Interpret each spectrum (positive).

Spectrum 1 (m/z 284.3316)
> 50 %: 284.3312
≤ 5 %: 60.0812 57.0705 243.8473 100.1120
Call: Ion formula C19H42N+; adduct and structure open. Likely class: Organonitrogen compounds. (p = 0.96). tR 4.3 min.
Annotated peaks: 57.0705 C4H9+; 60.0812 C3H10N+; 100.1120 C6H14N+ (loss of C13H28); 284.3312 precursor

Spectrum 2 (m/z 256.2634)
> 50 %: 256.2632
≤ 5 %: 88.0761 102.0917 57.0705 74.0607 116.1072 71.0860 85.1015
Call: Putatively Palmitamide (C16H33NO, [M+H]+): C(CCCCCCCCCCCC)CCC(N)=O The spectrum does not place double bonds or branches. (Fatty Acyls). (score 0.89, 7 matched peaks). tR 4.4 min.
Annotated peaks: 57.0705 C4H9+ (loss of C12H25NO); 71.0860 C5H11+ (loss of C11H23NO); 74.0607 C3H8NO+ (loss of C13H26); 85.1015 C6H13+ (loss of C10H21NO); 88.0761 C4H10NO+ (loss of C12H24); 102.0917 C5H12NO+ (loss of C11H22); 116.1072 C6H14NO+ (loss of C10H20); 256.2632 precursor

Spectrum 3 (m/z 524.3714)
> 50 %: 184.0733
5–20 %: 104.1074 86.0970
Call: [M+H]+ of LPC 18:0, C26H54NO7P (rule-based lipid annotation). Branching and the place of the chain on the backbone are not determined. tR 4.4 min.
Annotated peaks: 86.0970 C5H12N+; 104.1074 C5H14NO+; 184.0733 C5H15NO4P+

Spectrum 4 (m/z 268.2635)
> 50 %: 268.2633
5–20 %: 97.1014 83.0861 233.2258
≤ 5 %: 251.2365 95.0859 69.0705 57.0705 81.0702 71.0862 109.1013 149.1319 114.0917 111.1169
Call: Ion formula C17H34NO+; adduct and structure open. Likely class: Fatty Acyls. (p = 1.00). tR 4.4 min.
Annotated peaks: 57.0705 C4H9+; 69.0705 C5H9+ (loss of C12H25NO); 71.0862 C5H11+ (loss of C12H23NO); 81.0702 C6H9+ (loss of C11H25NO); 83.0861 C6H11+ (loss of C11H23NO); 95.0859 C7H11+ (loss of C10H23NO); 97.1014 C7H13+ (loss of C10H21NO); 109.1013 C8H13+ (loss of C9H21NO); 111.1169 C8H15+ (loss of C9H19NO); 114.0917 C6H12NO+ (loss of C11H22); 268.2633 precursor

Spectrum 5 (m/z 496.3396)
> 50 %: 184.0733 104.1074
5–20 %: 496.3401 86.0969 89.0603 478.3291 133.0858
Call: Lipid: LPC 16:0 (C24H50NO7P, [M+H]+). The spectrum gives chain length, not branching or attachment site. tR 4.5 min.
Annotated peaks: 86.0969 C5H12N+; 104.1074 C5H14NO+; 184.0733 C5H15NO4P+; 478.3291 C24H49NO6P+ (loss of H2O); 496.3401 precursor

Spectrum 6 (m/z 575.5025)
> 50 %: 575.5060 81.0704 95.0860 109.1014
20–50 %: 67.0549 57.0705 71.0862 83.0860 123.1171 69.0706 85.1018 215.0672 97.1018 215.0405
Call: Ion formula C37H67O4+; adduct and structure open. Likely class: Glycerolipids. (p = 1.00). tR 4.5 min.
Annotated peaks: 57.0705 C4H9+; 67.0549 C5H7+; 69.0706 C5H9+; 71.0862 C5H11+; 81.0704 C6H9+; 83.0860 C6H11+; 85.1018 C6H13+; 95.0860 C7H11+; 97.1018 C7H13+; 109.1014 C8H13+; 123.1171 C9H15+; 575.5060 precursor

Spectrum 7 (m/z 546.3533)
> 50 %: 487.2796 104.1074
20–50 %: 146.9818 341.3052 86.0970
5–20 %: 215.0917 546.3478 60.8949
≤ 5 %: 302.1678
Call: [M+Na]+ of LPC 18:0, C26H54NO7P; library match, given at the level the spectrum supports. The spectrum gives chain length, not branching or attachment site. Class: lysophosphatidylcholine. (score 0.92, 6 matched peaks). tR 4.5 min.
Annotated peaks: 86.0970 C5H12N+; 104.1074 C5H14NO+; 146.9818 C2H5NaO4P+; 341.3052 C21H41O3+; 487.2796 C23H45NaO7P+ (loss of C3H9N)

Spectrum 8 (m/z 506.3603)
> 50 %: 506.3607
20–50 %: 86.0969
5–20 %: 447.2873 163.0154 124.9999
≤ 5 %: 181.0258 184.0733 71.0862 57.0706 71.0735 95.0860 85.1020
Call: Ion formula C26H53NO6P+; adduct and structure open. Likely class: Glycerophospholipids. (p = 1.00). tR 4.6 min.
Annotated peaks: 57.0706 C4H9+; 71.0862 C5H11+; 85.1020 C6H13+; 86.0969 C5H12N+; 95.0860 C7H11+; 124.9999 C2H6O4P+; 163.0154 C5H8O4P+; 181.0258 C5H10O5P+; 184.0733 C5H15NO4P+; 447.2873 C23H44O6P+ (loss of C3H9N); 506.3607 precursor

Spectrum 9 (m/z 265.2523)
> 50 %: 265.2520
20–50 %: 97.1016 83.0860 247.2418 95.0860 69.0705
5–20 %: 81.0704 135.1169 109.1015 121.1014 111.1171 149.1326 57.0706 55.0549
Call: Ion formula C18H33O+; adduct and structure open. Likely class: Fatty Acyls. (p = 1.00). tR 4.6 min.
Annotated peaks: 55.0549 C4H7+; 57.0706 C4H9+; 69.0705 C5H9+ (loss of C13H24O); 81.0704 C6H9+ (loss of C12H24O); 83.0860 C6H11+ (loss of C12H22O); 95.0860 C7H11+ (loss of C11H22O); 97.1016 C7H13+ (loss of C11H20O); 109.1015 C8H13+ (loss of C10H20O); 111.1171 C8H15+ (loss of C10H18O); 121.1014 C9H13+ (loss of C9H20O); 135.1169 C10H15+ (loss of C8H18O); 149.1326 C11H17+ (loss of C7H16O); 265.2520 precursor

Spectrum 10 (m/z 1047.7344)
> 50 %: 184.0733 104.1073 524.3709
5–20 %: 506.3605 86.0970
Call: Ion formula C52H109N2O14P2+; adduct and structure open. Likely class: Glycerophospholipids. (p = 0.99). tR 4.6 min.
Annotated peaks: 86.0970 C5H12N+; 104.1073 C5H14NO+; 184.0733 C5H15NO4P+; 506.3605 C26H53NO6P+

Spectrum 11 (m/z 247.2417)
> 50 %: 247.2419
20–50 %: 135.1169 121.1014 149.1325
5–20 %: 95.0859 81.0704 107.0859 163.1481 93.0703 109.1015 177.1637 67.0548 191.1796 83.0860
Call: Ion formula C18H31+; adduct and structure open. (p = 1.00). tR 4.6 min.
Annotated peaks: 67.0548 C5H7+ (loss of C13H24); 81.0704 C6H9+ (loss of C12H22); 83.0860 C6H11+ (loss of C12H20); 93.0703 C7H9+ (loss of C11H22); 95.0859 C7H11+ (loss of C11H20); 107.0859 C8H11+ (loss of C10H20); 109.1015 C8H13+ (loss of C10H18); 121.1014 C9H13+ (loss of C9H18); 135.1169 C10H15+ (loss of C8H16); 149.1325 C11H17+ (loss of C7H14); 163.1481 C12H19+ (loss of C6H12); 177.1637 C13H21+ (loss of C5H10); 191.1796 C14H23+ (loss of C4H8); 247.2419 precursor

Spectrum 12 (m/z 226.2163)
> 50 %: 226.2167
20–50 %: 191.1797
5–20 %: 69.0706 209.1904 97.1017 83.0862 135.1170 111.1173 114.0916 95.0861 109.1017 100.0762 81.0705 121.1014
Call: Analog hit: FA 18:1 amide | [M+H]+ | delta -56.0626 | -C4H8. So [M+H]+ of C14H27NO. Most simply C4H8 fewer (shorter chain), position undetermined. tR 4.6 min.
Annotated peaks: 69.0706 C5H9+ (loss of C9H19NO); 81.0705 C6H9+ (loss of C8H19NO); 83.0862 C6H11+ (loss of C8H17NO); 95.0861 C7H11+ (loss of C7H17NO); 97.1017 C7H13+ (loss of C7H15NO); 100.0762 C5H10NO+ (loss of C9H18); 109.1017 C8H13+ (loss of C6H15NO); 111.1173 C8H15+ (loss of C6H13NO); 114.0916 C6H12NO+ (loss of C8H16); 121.1014 C9H13+ (loss of C5H15NO); 191.1797 C14H23+ (loss of H2O + NH3); 209.1904 C14H25O+ (loss of NH3); 226.2167 precursor

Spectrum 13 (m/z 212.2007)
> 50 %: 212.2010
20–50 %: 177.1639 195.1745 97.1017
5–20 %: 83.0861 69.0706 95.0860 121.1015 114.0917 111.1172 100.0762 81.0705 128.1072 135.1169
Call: Ion formula C13H26NO+; adduct and structure open. (p = 1.00). tR 4.6 min.
Annotated peaks: 69.0706 C5H9+ (loss of C8H17NO); 81.0705 C6H9+ (loss of C7H17NO); 83.0861 C6H11+ (loss of C7H15NO); 95.0860 C7H11+ (loss of C6H15NO); 97.1017 C7H13+ (loss of C6H13NO); 100.0762 C5H10NO+ (loss of C8H16); 111.1172 C8H15+ (loss of C5H11NO); 114.0917 C6H12NO+ (loss of C7H14); 128.1072 C7H14NO+ (loss of C6H12); 135.1169 C10H15+ (loss of C3H11NO); 177.1639 C13H21+ (loss of H2O + NH3); 195.1745 C13H23O+ (loss of NH3); 212.2010 precursor

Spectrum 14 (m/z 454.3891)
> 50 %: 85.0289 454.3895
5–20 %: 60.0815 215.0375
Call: acylcarnitine; CAR 20:1; C27H51NO4; [M+H]+. tR 4.6 min.
Annotated peaks: 60.0815 C3H10N+; 85.0289 C4H5O2+; 454.3895 precursor

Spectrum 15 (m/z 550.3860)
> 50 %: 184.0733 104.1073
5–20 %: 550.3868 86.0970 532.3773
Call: Lipid: LPC 20:1 (C28H56NO7P, [M+H]+). The chain is known only by its carbons and double bonds. tR 4.6 min.
Annotated peaks: 86.0970 C5H12N+; 104.1073 C5H14NO+; 184.0733 C5H15NO4P+; 532.3773 C28H55NO6P+ (loss of H2O); 550.3868 precursor

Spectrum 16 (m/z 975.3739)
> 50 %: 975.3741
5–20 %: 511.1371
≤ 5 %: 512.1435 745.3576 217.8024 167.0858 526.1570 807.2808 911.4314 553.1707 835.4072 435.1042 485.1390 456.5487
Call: No confident match or formula. tR 4.7 min.

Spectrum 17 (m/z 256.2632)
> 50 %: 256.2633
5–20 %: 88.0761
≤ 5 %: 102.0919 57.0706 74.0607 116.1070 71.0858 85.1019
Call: C16H33NO, seen as [M+H]+. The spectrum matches Palmitamide, CCCCCCCCCCCCCCCC(N)=O (MSI level 2). Branching and double-bond position are not determined by this spectrum. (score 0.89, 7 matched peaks). tR 4.8 min.
Annotated peaks: 57.0706 C4H9+ (loss of C12H25NO); 71.0858 C5H11+ (loss of C11H23NO); 74.0607 C3H8NO+ (loss of C13H26); 85.1019 C6H13+ (loss of C10H21NO); 88.0761 C4H10NO+ (loss of C12H24); 102.0919 C5H12NO+ (loss of C11H22); 116.1070 C6H14NO+ (loss of C10H20); 256.2633 precursor

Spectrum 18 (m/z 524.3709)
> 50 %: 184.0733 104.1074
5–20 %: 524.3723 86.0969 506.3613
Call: [M+H]+ of LPC 18:0, C26H54NO7P (rule-based lipid annotation). The spectrum gives chain length, not branching or attachment site. tR 4.8 min.
Annotated peaks: 86.0969 C5H12N+; 104.1074 C5H14NO+; 184.0733 C5H15NO4P+; 506.3613 C26H53NO6P+ (loss of H2O); 524.3723 precursor

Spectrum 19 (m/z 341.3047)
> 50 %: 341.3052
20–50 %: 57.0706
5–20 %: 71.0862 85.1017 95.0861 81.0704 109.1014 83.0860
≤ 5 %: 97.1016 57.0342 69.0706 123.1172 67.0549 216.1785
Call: [M+H-H2O]+ of MG 18:0, C21H42O4. (p = 0.92). tR 4.8 min.
Annotated peaks: 57.0342 C3H5O+; 57.0706 C4H9+; 67.0549 C5H7+; 69.0706 C5H9+; 71.0862 C5H11+; 81.0704 C6H9+; 83.0860 C6H11+; 85.1017 C6H13+; 95.0861 C7H11+; 97.1016 C7H13+; 109.1014 C8H13+; 123.1172 C9H15+; 341.3052 precursor

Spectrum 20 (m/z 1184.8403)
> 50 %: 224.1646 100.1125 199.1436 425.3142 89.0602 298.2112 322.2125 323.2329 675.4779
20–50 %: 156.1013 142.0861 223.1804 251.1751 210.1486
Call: Ion formula C62H110N11O11+; adduct and structure open. (p = 0.92). tR 4.9 min.
Annotated peaks: 100.1125 C6H14N+; 142.0861 C7H12NO2+; 210.1486 C10H18N4O+•; 223.1804 C13H23N2O+; 224.1646 C13H22NO2+; 251.1751 C12H21N5O+•; 298.2112 C11H24N9O+

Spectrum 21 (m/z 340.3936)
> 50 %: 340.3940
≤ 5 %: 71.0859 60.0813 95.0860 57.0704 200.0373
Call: Tentative composition C23H50N+. (p = 0.73). tR 4.9 min.
Annotated peaks: 57.0704 C4H9+; 60.0813 C3H10N+; 71.0859 C5H11+; 340.3940 precursor

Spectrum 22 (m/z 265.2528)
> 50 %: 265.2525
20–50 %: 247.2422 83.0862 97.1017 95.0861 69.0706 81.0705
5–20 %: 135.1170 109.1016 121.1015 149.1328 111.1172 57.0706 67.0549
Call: Ion formula C18H33O+; adduct and structure open. Likely class: Fatty Acyls. (p = 1.00). tR 5.0 min.
Annotated peaks: 57.0706 C4H9+; 67.0549 C5H7+ (loss of C13H26O); 69.0706 C5H9+ (loss of C13H24O); 81.0705 C6H9+ (loss of C12H24O); 83.0862 C6H11+ (loss of C12H22O); 95.0861 C7H11+ (loss of C11H22O); 97.1017 C7H13+ (loss of C11H20O); 109.1016 C8H13+ (loss of C10H20O); 111.1172 C8H15+ (loss of C10H18O); 121.1015 C9H13+ (loss of C9H20O); 135.1170 C10H15+ (loss of C8H18O); 149.1328 C11H17+ (loss of C7H16O); 247.2422 C18H31+ (loss of H2O); 265.2525 precursor

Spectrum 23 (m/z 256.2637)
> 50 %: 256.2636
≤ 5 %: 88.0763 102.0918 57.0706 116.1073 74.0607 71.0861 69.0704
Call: C16H33NO, seen as [M+H]+. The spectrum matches Palmitamide, C(CCC)CCCCCCCCCCCC(N)=O (MSI level 2). Shorthand FA 16:0 amide. Chain isomers are possible. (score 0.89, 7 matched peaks). tR 5.0 min.
Annotated peaks: 57.0706 C4H9+ (loss of C12H25NO); 69.0704 C5H9+ (loss of C11H25NO); 71.0861 C5H11+ (loss of C11H23NO); 74.0607 C3H8NO+ (loss of C13H26); 88.0763 C4H10NO+ (loss of C12H24); 102.0918 C5H12NO+ (loss of C11H22); 116.1073 C6H14NO+ (loss of C10H20); 256.2636 precursor

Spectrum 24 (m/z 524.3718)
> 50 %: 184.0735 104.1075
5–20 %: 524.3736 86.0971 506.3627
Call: Lipid: LPC 18:0 (C26H54NO7P, [M+H]+). Branching and the place of the chain on the backbone are not determined. tR 5.0 min.
Annotated peaks: 86.0971 C5H12N+; 104.1075 C5H14NO+; 184.0735 C5H15NO4P+; 506.3627 C26H53NO6P+ (loss of H2O); 524.3736 precursor

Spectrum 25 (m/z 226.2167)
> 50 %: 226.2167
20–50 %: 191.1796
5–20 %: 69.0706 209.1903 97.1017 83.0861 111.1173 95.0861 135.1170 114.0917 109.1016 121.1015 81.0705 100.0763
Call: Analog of FA 18:1 amide; mass difference -56.0626, -C4H8. Likely C14H27NO, observed as [M+H]+. Reads as C4H8 fewer (shorter chain). tR 5.0 min.
Annotated peaks: 69.0706 C5H9+ (loss of C9H19NO); 81.0705 C6H9+ (loss of C8H19NO); 83.0861 C6H11+ (loss of C8H17NO); 95.0861 C7H11+ (loss of C7H17NO); 97.1017 C7H13+ (loss of C7H15NO); 100.0763 C5H10NO+ (loss of C9H18); 109.1016 C8H13+ (loss of C6H15NO); 111.1173 C8H15+ (loss of C6H13NO); 114.0917 C6H12NO+ (loss of C8H16); 121.1015 C9H13+ (loss of C5H15NO); 191.1796 C14H23+ (loss of H2O + NH3); 209.1903 C14H25O+ (loss of NH3); 226.2167 precursor

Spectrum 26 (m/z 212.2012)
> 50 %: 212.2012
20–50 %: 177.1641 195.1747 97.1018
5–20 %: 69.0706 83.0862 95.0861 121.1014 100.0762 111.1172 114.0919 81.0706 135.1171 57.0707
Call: Ion formula C13H26NO+; adduct and structure open. (p = 1.00). tR 5.0 min.
Annotated peaks: 57.0707 C4H9+ (loss of C9H17NO); 69.0706 C5H9+ (loss of C8H17NO); 81.0706 C6H9+ (loss of C7H17NO); 83.0862 C6H11+ (loss of C7H15NO); 95.0861 C7H11+ (loss of C6H15NO); 97.1018 C7H13+ (loss of C6H13NO); 100.0762 C5H10NO+ (loss of C8H16); 111.1172 C8H15+ (loss of C5H11NO); 114.0919 C6H12NO+ (loss of C7H14); 135.1171 C10H15+ (loss of C3H11NO); 177.1641 C13H21+ (loss of H2O + NH3); 195.1747 C13H23O+ (loss of NH3); 212.2012 precursor

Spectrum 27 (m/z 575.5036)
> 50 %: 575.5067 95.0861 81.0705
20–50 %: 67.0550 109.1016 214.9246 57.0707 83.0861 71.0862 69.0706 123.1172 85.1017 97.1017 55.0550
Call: Ion formula C37H67O4+; adduct and structure open. Likely class: Glycerolipids. (p = 1.00). tR 5.1 min.
Annotated peaks: 55.0550 C4H7+; 57.0707 C4H9+; 67.0550 C5H7+; 69.0706 C5H9+; 71.0862 C5H11+; 81.0705 C6H9+; 83.0861 C6H11+; 85.1017 C6H13+; 95.0861 C7H11+; 97.1017 C7H13+; 109.1016 C8H13+; 123.1172 C9H15+; 575.5067 precursor

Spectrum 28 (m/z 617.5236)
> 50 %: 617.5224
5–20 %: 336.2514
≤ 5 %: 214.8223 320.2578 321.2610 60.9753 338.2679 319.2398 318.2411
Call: Unknown. tR 5.1 min.

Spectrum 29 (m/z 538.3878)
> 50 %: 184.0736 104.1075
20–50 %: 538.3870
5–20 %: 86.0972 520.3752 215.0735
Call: [M+H]+ of LPC 19:0, C27H56NO7P (rule-based lipid annotation). tR 5.1 min.
Annotated peaks: 86.0972 C5H12N+; 104.1075 C5H14NO+; 184.0736 C5H15NO4P+; 538.3870 precursor

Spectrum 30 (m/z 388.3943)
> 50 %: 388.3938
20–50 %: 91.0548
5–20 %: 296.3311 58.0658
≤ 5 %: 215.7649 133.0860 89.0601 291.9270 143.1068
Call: N-Benzyldimethylstearyl ammonium, CCCCCCCCCCCCCCCCCC[N+](C)(C)Cc1ccccc1 or a close isomer (C27H50N, [M]+). Likely class: Benzene and substituted derivatives. (p = 0.95). tR 5.1 min.
Structure candidates for C27H50N [M]+, most likely first: N-Benzyldimethylstearyl ammonium, CCCCCCCCCCCCCCCCCC[N+](C)(C)Cc1ccccc1 0.95; not listed 0.05
Annotated peaks: 58.0658 C3H8N+; 91.0548 C7H7+; 388.3938 precursor

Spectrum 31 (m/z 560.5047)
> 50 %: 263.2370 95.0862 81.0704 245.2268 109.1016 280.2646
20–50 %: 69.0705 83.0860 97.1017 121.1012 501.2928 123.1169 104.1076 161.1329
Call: Ion formula C36H66NO3+; adduct and structure open. (p = 0.94). tR 5.1 min.
Annotated peaks: 69.0705 C5H9+; 81.0704 C6H9+; 83.0860 C6H11+; 95.0862 C7H11+; 97.1017 C7H13+; 104.1076 C5H14NO+; 109.1016 C8H13+; 121.1012 C9H13+; 123.1169 C9H15+; 161.1329 C12H17+; 245.2268 C18H29+; 263.2370 C18H31O+; 280.2646 C18H34NO+

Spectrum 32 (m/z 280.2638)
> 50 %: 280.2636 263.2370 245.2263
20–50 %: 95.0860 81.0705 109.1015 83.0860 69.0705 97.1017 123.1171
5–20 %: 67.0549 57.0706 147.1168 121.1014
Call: Ion formula C18H34NO+; adduct and structure open. (p = 1.00). tR 5.2 min.
Annotated peaks: 57.0706 C4H9+; 67.0549 C5H7+; 69.0705 C5H9+; 81.0705 C6H9+ (loss of C12H25NO); 83.0860 C6H11+ (loss of C12H23NO); 95.0860 C7H11+ (loss of C11H23NO); 97.1017 C7H13+ (loss of C11H21NO); 109.1015 C8H13+ (loss of C10H21NO); 121.1014 C9H13+ (loss of C9H21NO); 123.1171 C9H15+ (loss of C9H19NO); 147.1168 C11H15+ (loss of C7H19NO); 245.2263 C18H29+ (loss of H2O + NH3); 263.2370 C18H31O+ (loss of NH3); 280.2636 precursor

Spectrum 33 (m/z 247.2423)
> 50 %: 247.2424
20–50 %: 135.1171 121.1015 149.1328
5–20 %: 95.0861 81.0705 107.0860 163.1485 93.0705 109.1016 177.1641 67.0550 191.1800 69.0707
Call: Ion formula C18H31+; adduct and structure open. (p = 1.00). tR 5.2 min.
Annotated peaks: 67.0550 C5H7+ (loss of C13H24); 69.0707 C5H9+ (loss of C13H22); 81.0705 C6H9+ (loss of C12H22); 93.0705 C7H9+ (loss of C11H22); 95.0861 C7H11+ (loss of C11H20); 107.0860 C8H11+ (loss of C10H20); 109.1016 C8H13+ (loss of C10H18); 121.1015 C9H13+ (loss of C9H18); 135.1171 C10H15+ (loss of C8H16); 149.1328 C11H17+ (loss of C7H14); 163.1485 C12H19+ (loss of C6H12); 177.1641 C13H21+ (loss of C5H10); 191.1800 C14H23+ (loss of C4H8); 247.2424 precursor

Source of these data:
Organism: Mus musculus
Instrument: Thermo Q Exactive HF-X Orbitrap
Study design: Mice carrying the p53 K316P mutation, which shifts p53 toward the cytoplasm, show higher liver lipid levels. Liver lipidomics compared four wild type and four K316P mutant mice to probe the mechanism.
Material: liver
Strain: C57BL/6J
Genotype: wild type
Method: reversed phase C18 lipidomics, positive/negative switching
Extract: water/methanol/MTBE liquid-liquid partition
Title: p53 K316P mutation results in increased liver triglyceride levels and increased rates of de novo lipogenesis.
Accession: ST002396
